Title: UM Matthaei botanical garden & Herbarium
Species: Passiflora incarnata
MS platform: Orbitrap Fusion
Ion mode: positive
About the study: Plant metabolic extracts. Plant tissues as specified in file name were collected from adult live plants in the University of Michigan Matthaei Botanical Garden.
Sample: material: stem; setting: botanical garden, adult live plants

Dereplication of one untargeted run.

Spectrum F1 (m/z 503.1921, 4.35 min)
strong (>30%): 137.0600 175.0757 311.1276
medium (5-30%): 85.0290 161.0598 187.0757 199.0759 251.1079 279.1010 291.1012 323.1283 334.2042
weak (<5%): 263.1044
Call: Ion formula C26H31O10+; adduct and structure open. Estimated probability 1.00.
Peaks: 323.1283 = C20H19O4+ | 311.1276 = C19H19O4+ | 291.1012 = C19H15O3+ | 279.1010 = C18H15O3+ | 251.1079 = C17H15O2+ | 199.0759 = C13H11O2+ | 187.0757 = C12H11O2+ | 175.0757 = C11H11O2+ | 161.0598 = C10H9O2+ | 137.0600 = C8H9O2+ | 85.0290 = C4H5O2+

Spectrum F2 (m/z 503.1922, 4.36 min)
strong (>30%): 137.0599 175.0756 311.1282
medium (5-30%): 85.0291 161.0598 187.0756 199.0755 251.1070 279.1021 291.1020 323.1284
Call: Ion formula C26H31O10+; adduct and structure open. Estimated probability 1.00.
Peaks: 323.1284 = C20H19O4+ | 311.1282 = C19H19O4+ | 291.1020 = C19H15O3+ | 279.1021 = C18H15O3+ | 251.1070 = C17H15O2+ | 199.0755 = C13H11O2+ | 187.0756 = C12H11O2+ | 175.0756 = C11H11O2+ | 161.0598 = C10H9O2+ | 137.0599 = C8H9O2+ | 85.0291 = C4H5O2+

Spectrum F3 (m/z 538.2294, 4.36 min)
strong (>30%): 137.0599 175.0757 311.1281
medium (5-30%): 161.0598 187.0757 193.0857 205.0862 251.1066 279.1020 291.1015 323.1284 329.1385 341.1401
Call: Level 3: C26H32O11 | [M+NH4]+ | Dehydrodiconiferyl alcohol 4-O-beta-D-glucopyranoside or isomer | COc1cc(C2Oc3c(OC)cc(C=CCO)cc3C2CO)ccc1OC1OC(CO)C(O)C(O)C1O. Class: Phenylpropanoids and polyketides / 2-arylbenzofuran flavonoids.
Peaks: 341.1401 = C20H21O5+ | 329.1385 = C19H21O5+ | 311.1281 = C19H19O4+ | 291.1015 = C19H15O3+ | 279.1020 = C18H15O3+ | 251.1066 = C17H15O2+ | 205.0862 = C12H13O3+ | 193.0857 = C11H13O3+ | 187.0757 = C12H11O2+ | 175.0757 = C11H11O2+ | 161.0598 = C10H9O2+ | 137.0599 = C8H9O2+

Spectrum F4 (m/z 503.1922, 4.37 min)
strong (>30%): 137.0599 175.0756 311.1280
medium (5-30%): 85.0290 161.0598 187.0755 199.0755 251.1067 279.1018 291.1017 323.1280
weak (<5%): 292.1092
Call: Ion formula C26H31O10+; adduct and structure open. Estimated probability 1.00.
Peaks: 323.1280 = C20H19O4+ | 311.1280 = C19H19O4+ | 291.1017 = C19H15O3+ | 279.1018 = C18H15O3+ | 251.1067 = C17H15O2+ | 199.0755 = C13H11O2+ | 187.0755 = C12H11O2+ | 175.0756 = C11H11O2+ | 161.0598 = C10H9O2+ | 137.0599 = C8H9O2+ | 85.0290 = C4H5O2+

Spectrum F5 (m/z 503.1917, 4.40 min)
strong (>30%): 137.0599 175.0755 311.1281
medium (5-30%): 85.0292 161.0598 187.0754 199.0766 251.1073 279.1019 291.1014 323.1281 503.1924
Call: Ion formula C26H31O10+; adduct and structure open. Estimated probability 1.00.
Peaks: 503.1924 = precursor | 323.1281 = C20H19O4+ | 311.1281 = C19H19O4+ | 291.1014 = C19H15O3+ | 279.1019 = C18H15O3+ | 251.1073 = C17H15O2+ | 199.0766 = C13H11O2+ | 187.0754 = C12H11O2+ | 175.0755 = C11H11O2+ | 161.0598 = C10H9O2+ | 137.0599 = C8H9O2+ | 85.0292 = C4H5O2+

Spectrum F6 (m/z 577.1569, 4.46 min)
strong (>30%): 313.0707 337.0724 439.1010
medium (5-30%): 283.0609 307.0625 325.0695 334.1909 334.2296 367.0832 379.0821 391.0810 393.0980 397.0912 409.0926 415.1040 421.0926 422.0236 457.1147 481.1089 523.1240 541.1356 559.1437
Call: Ion formula C27H29O14+; adduct and structure open. Estimated probability 1.00.
Peaks: 559.1437 = C27H27O13+ | 541.1356 = C27H25O12+ | 523.1240 = C27H23O11+ | 457.1147 = C23H21O10+ | 439.1010 = C23H19O9+ | 415.1040 = C21H19O9+ | 409.0926 = C22H17O8+ | 397.0912 = C21H17O8+ | 393.0980 = C22H17O7+ | 379.0821 = C21H15O7+ | 367.0832 = C20H15O7+ | 337.0724 = C19H13O6+ | 325.0695 = C18H13O6+ | 313.0707 = C17H13O6+ | 283.0609 = C16H11O5+

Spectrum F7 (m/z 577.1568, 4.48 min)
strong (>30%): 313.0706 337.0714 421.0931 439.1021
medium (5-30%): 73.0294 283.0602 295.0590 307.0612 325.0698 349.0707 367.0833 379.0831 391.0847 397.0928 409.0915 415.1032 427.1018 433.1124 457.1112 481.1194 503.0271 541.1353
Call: Ion formula C27H29O14+; adduct and structure open. Estimated probability 1.00.
Peaks: 541.1353 = C27H25O12+ | 457.1112 = C23H21O10+ | 439.1021 = C23H19O9+ | 433.1124 = C21H21O10+ | 427.1018 = C22H19O9+ | 415.1032 = C21H19O9+ | 409.0915 = C22H17O8+ | 397.0928 = C21H17O8+ | 379.0831 = C21H15O7+ | 367.0833 = C20H15O7+ | 349.0707 = C20H13O6+ | 337.0714 = C19H13O6+ | 325.0698 = C18H13O6+ | 313.0706 = C17H13O6+ | 307.0612 = C18H11O5+ | 295.0590 = C17H11O5+ | 283.0602 = C16H11O5+ | 73.0294 = C3H5O2+

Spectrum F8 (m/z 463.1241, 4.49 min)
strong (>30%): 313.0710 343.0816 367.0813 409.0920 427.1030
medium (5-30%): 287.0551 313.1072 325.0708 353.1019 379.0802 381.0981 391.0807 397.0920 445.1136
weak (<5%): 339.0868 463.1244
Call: Ion formula C22H23O11+; adduct and structure open. Class: Flavonoids. Estimated probability 1.00.
Peaks: 463.1244 = precursor | 445.1136 = C22H21O10+ | 427.1030 = C22H19O9+ | 409.0920 = C22H17O8+ | 397.0920 = C21H17O8+ | 391.0807 = C22H15O7+ | 381.0981 = C21H17O7+ | 379.0802 = C21H15O7+ | 367.0813 = C20H15O7+ | 353.1019 = C20H17O6+ | 343.0816 = C18H15O7+ | 339.0868 = C19H15O6+ | 325.0708 = C18H13O6+ | 313.1072 = C18H17O5+ | 313.0710 = C17H13O6+ | 287.0551 = C15H11O6+

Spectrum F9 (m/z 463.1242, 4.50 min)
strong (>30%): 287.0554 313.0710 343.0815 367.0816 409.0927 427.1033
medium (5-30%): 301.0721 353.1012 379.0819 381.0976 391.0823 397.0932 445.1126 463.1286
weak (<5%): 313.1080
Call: Ion formula C22H23O11+; adduct and structure open. Class: Flavonoids. Estimated probability 1.00.
Peaks: 463.1286 = precursor | 445.1126 = C22H21O10+ | 427.1033 = C22H19O9+ | 409.0927 = C22H17O8+ | 397.0932 = C21H17O8+ | 391.0823 = C22H15O7+ | 381.0976 = C21H17O7+ | 379.0819 = C21H15O7+ | 367.0816 = C20H15O7+ | 353.1012 = C20H17O6+ | 343.0815 = C18H15O7+ | 313.1080 = C18H17O5+ | 313.0710 = C17H13O6+ | 301.0721 = C16H13O6+ | 287.0554 = C15H11O6+

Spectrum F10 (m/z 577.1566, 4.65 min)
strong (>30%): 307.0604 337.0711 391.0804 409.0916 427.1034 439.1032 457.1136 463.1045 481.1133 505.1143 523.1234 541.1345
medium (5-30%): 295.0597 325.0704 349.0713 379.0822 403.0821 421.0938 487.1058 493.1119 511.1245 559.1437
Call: Ion formula C27H29O14+; adduct and structure open. Estimated probability 1.00.
Peaks: 559.1437 = C27H27O13+ | 541.1345 = C27H25O12+ | 523.1234 = C27H23O11+ | 511.1245 = C26H23O11+ | 505.1143 = C27H21O10+ | 493.1119 = C26H21O10+ | 481.1133 = C25H21O10+ | 463.1045 = C25H19O9+ | 457.1136 = C23H21O10+ | 439.1032 = C23H19O9+ | 427.1034 = C22H19O9+ | 409.0916 = C22H17O8+ | 379.0822 = C21H15O7+ | 349.0713 = C20H13O6+ | 337.0711 = C19H13O6+ | 325.0704 = C18H13O6+ | 307.0604 = C18H11O5+ | 295.0597 = C17H11O5+
Candidates for C27H30O15 [M+H-H2O]+, with the chance of each: Vicenin 2, O=c1cc(-c2ccc(O)cc2)oc2c(C3OC(CO)C(O)C(O)C3O)c(O)c(C3OC(CO)C(O)C(O)C3O)c(O)c12: 20% | O=c1c(-c2ccc(O)cc2)coc2c(C3OC(CO)C(O)C(O)C3O)c(O)c(C3OC(CO)C(O)C(O)C3O)c(O)c12: 6% | other: 74%

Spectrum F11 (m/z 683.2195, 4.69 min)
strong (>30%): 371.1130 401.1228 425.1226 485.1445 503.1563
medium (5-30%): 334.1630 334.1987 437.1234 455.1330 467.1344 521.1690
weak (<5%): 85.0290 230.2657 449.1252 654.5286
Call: C31H39O17+; most likely C31H38O17 as [M+H]+. No structure assigned. Estimated probability 0.91.
Peaks: 503.1563 = C25H27O11+ | 485.1445 = C25H25O10+ | 455.1330 = C24H23O9+ | 425.1226 = C23H21O8+ | 401.1228 = C21H21O8+ | 371.1130 = C20H19O7+ | 85.0290 = C4H5O2+

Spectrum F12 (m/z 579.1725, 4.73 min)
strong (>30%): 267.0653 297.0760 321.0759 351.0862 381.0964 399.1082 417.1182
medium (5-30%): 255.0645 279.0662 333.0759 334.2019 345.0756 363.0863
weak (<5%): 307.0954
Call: C27H31O14+; most likely C27H30O14 as [M+H]+. No structure assigned. Class: Flavonoids. Estimated probability 0.99.
Peaks: 417.1182 = C21H21O9+ | 399.1082 = C21H19O8+ | 381.0964 = C21H17O7+ | 351.0862 = C20H15O6+ | 321.0759 = C19H13O5+ | 307.0954 = C19H15O4+ | 297.0760 = C17H13O5+ | 279.0662 = C17H11O4+ | 267.0653 = C16H11O4+ | 255.0645 = C15H11O4+

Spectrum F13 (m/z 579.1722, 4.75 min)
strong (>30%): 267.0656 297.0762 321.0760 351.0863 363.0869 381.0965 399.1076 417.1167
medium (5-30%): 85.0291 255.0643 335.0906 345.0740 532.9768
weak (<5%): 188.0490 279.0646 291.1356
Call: C27H31O14+; most likely C27H30O14 as [M+H]+. No structure assigned. Class: Flavonoids. Estimated probability 0.99.
Peaks: 417.1167 = C21H21O9+ | 399.1076 = C21H19O8+ | 381.0965 = C21H17O7+ | 351.0863 = C20H15O6+ | 335.0906 = C20H15O5+ | 321.0760 = C19H13O5+ | 297.0762 = C17H13O5+ | 279.0646 = C17H11O4+ | 267.0656 = C16H11O4+ | 255.0643 = C15H11O4+ | 85.0291 = C4H5O2+

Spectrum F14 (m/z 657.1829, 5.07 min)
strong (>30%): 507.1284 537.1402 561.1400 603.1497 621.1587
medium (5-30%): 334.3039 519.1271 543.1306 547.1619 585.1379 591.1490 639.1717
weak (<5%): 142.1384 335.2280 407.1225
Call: Ion formula probably C32H33O15+. Estimated probability 0.51.
Peaks: 639.1717 = C32H31O14+ | 621.1587 = C32H29O13+ | 603.1497 = C32H27O12+ | 591.1490 = C31H27O12+ | 585.1379 = C32H25O11+ | 561.1400 = C30H25O11+ | 547.1619 = C30H27O10+ | 543.1306 = C30H23O10+ | 537.1402 = C28H25O11+ | 519.1271 = C28H23O10+ | 507.1284 = C27H23O10+

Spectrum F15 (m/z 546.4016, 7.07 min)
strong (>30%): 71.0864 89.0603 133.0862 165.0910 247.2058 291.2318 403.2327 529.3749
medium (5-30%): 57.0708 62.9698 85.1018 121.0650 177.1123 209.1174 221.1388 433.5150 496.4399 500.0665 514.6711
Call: Level 3: related to the [M+NH4]+ ion of Nonoxynol-9, CCCCCCCCCc1ccc(OCCOCCOCCOCCOCCOCCOCCOCCOCCO)cc1, with -C4H8O2 (-88.0524 Da). Likely C29H52O8, observed as [M+NH4]+. The link is tentative.
Peaks: 529.3749 = C29H53O8+ | 403.2327 = C20H35O8+ | 291.2318 = C19H31O2+ | 247.2058 = C17H27O+ | 209.1174 = C12H17O3+ | 165.0910 = C10H13O2+ | 121.0650 = C8H9O+ | 85.1018 = C6H13+ | 71.0864 = C5H11+ | 57.0708 = C4H9+

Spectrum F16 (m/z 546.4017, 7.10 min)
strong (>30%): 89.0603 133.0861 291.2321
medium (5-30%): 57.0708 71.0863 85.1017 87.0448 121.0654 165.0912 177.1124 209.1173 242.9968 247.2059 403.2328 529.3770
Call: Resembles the [M+NH4]+ spectrum of Nonoxynol-9 (CCCCCCCCCc1ccc(OCCOCCOCCOCCOCCOCCOCCOCCOCCO)cc1, m/z 634.4525); the precursor differs by -C4H8O2. Ion C29H56NO8+, neutral C29H52O8. The formula is firmer than the structure.
Peaks: 403.2328 = C20H35O8+ | 291.2321 = C19H31O2+ | 247.2059 = C17H27O+ | 209.1173 = C12H17O3+ | 165.0912 = C10H13O2+ | 121.0654 = C8H9O+ | 87.0448 = C4H7O2+ | 85.1017 = C6H13+ | 71.0863 = C5H11+ | 57.0708 = C4H9+

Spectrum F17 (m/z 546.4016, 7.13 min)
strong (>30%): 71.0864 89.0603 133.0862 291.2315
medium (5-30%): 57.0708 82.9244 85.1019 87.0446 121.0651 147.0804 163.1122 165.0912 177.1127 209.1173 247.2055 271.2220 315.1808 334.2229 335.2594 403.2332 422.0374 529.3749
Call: Ion formula C29H56NO8+; adduct and structure open. Class: Benzene and substituted derivatives. Estimated probability 1.00.
Peaks: 529.3749 = C29H53O8+ | 403.2332 = C20H35O8+ | 334.2229 = C16H32NO6+ | 315.1808 = C16H27O6+ | 291.2315 = C19H31O2+ | 247.2055 = C17H27O+ | 209.1173 = C12H17O3+ | 165.0912 = C10H13O2+ | 163.1122 = C11H15O+ | 147.0804 = C10H11O+ | 121.0651 = C8H9O+ | 87.0446 = C4H7O2+ | 85.1019 = C6H13+ | 71.0864 = C5H11+ | 57.0708 = C4H9+

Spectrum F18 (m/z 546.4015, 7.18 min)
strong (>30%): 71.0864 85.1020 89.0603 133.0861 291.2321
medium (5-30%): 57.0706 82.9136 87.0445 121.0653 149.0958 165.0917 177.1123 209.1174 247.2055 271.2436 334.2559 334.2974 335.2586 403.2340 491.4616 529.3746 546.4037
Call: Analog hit: Nonoxynol-9 | CCCCCCCCCc1ccc(OCCOCCOCCOCCOCCOCCOCCOCCOCCO)cc1 | [M+NH4]+ | delta -88.0524 | -C4H8O2. Ion C29H56NO8+, neutral C29H52O8. The scaffold is a hypothesis.
Peaks: 546.4037 = precursor | 529.3746 = C29H53O8+ | 403.2340 = C20H35O8+ | 291.2321 = C19H31O2+ | 247.2055 = C17H27O+ | 209.1174 = C12H17O3+ | 165.0917 = C10H13O2+ | 149.0958 = C10H13O+ | 121.0653 = C8H9O+ | 87.0445 = C4H7O2+ | 85.1020 = C6H13+ | 71.0864 = C5H11+ | 57.0706 = C4H9+

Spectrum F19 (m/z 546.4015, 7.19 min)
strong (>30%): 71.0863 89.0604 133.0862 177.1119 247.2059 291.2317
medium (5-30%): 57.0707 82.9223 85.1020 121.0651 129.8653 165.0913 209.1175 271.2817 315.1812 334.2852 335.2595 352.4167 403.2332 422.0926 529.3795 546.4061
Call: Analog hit: Nonoxynol-9 | CCCCCCCCCc1ccc(OCCOCCOCCOCCOCCOCCOCCOCCOCCO)cc1 | [M+NH4]+ | delta -88.0524 | -C4H8O2. Ion C29H56NO8+, neutral C29H52O8. The link is tentative.
Peaks: 546.4061 = precursor | 403.2332 = C20H35O8+ | 291.2317 = C19H31O2+ | 247.2059 = C17H27O+ | 209.1175 = C12H17O3+ | 165.0913 = C10H13O2+ | 121.0651 = C8H9O+ | 85.1020 = C6H13+ | 71.0863 = C5H11+ | 57.0707 = C4H9+

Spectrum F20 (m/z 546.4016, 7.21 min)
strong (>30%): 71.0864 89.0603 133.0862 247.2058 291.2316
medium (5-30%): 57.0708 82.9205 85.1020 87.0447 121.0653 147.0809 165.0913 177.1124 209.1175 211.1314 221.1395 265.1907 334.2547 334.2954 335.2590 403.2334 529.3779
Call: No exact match. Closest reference: Nonoxynol-9, CCCCCCCCCc1ccc(OCCOCCOCCOCCOCCOCCOCCOCCOCCO)cc1 ([M+NH4]+ 634.4525), shifted by -88.0524 (-C4H8O2). So [M+NH4]+ of C29H52O8. The link is tentative.
Peaks: 403.2334 = C20H35O8+ | 291.2316 = C19H31O2+ | 247.2058 = C17H27O+ | 209.1175 = C12H17O3+ | 165.0913 = C10H13O2+ | 147.0809 = C10H11O+ | 121.0653 = C8H9O+ | 87.0447 = C4H7O2+ | 85.1020 = C6H13+ | 71.0864 = C5H11+ | 57.0708 = C4H9+

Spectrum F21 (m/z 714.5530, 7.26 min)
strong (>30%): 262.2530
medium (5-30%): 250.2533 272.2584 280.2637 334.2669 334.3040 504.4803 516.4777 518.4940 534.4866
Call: C40H76NO9+; most likely C40H75NO9 as [M+H]+. No structure assigned. Class: Sphingolipids. Estimated probability 0.97.
Peaks: 534.4866 = C34H64NO3+ | 518.4940 = C34H64NO2+ | 516.4777 = C34H62NO2+ | 504.4803 = C33H62NO2+ | 280.2637 = C18H34NO+ | 272.2584 = C16H34NO2+ | 262.2530 = C18H32N+ | 250.2533 = C17H32N+

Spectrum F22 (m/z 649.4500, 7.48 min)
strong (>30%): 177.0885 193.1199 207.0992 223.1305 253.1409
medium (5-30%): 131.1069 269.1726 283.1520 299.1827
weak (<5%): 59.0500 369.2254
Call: Unknown.

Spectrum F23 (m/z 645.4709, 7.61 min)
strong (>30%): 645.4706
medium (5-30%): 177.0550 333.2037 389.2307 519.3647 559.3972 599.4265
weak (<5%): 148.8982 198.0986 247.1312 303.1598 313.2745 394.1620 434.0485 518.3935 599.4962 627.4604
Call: C37H66NaO7+; most likely C37H66O7 as [M+Na]+. No structure assigned. Class: Glycerolipids. Estimated probability 0.91.
Peaks: 645.4706 = precursor | 627.4604 = C37H64NaO6+ | 599.4265 = C35H60NaO6+ | 519.3647 = C29H52NaO6+ | 389.2307 = C21H34NaO5+ | 333.2037 = C18H30NaO4+ | 313.2745 = C19H37O3+ | 303.1598 = C18H23O4+ | 247.1312 = C13H20NaO3+ | 177.0550 = C10H9O3+

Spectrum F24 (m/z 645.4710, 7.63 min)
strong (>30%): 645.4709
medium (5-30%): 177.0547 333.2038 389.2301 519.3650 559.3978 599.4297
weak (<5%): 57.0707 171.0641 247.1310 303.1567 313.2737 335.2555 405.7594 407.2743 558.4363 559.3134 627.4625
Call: C37H66NaO7+; most likely C37H66O7 as [M+Na]+. No structure assigned. Class: Glycerolipids. Estimated probability 0.91.
Peaks: 645.4709 = precursor | 627.4625 = C37H64NaO6+ | 599.4297 = C35H60NaO6+ | 519.3650 = C29H52NaO6+ | 389.2301 = C21H34NaO5+ | 335.2555 = C19H36NaO3+ | 333.2038 = C18H30NaO4+ | 313.2737 = C19H37O3+ | 303.1567 = C16H24NaO4+ | 247.1310 = C13H20NaO3+ | 177.0547 = C10H9O3+ | 57.0707 = C4H9+

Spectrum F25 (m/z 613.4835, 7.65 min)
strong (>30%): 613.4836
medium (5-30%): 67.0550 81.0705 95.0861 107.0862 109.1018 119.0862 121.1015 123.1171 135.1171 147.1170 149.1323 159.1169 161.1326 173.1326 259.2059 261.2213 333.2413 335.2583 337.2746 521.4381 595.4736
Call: C39H65O5+; most likely C39H64O5 as [M+H]+. No structure assigned. Class: Glycerolipids. Estimated probability 0.98.
Peaks: 613.4836 = precursor | 595.4736 = C39H63O4+ | 521.4381 = C36H57O2+ | 337.2746 = C21H37O3+ | 335.2583 = C21H35O3+ | 333.2413 = C21H33O3+ | 261.2213 = C18H29O+ | 259.2059 = C18H27O+ | 173.1326 = C13H17+ | 161.1326 = C12H17+ | 159.1169 = C12H15+ | 149.1323 = C11H17+ | 147.1170 = C11H15+ | 135.1171 = C10H15+ | 123.1171 = C9H15+ | 121.1015 = C9H13+ | 119.0862 = C9H11+ | 109.1018 = C8H13+ | 107.0862 = C8H11+ | 95.0861 = C7H11+ | 81.0705 = C6H9+ | 67.0550 = C5H7+
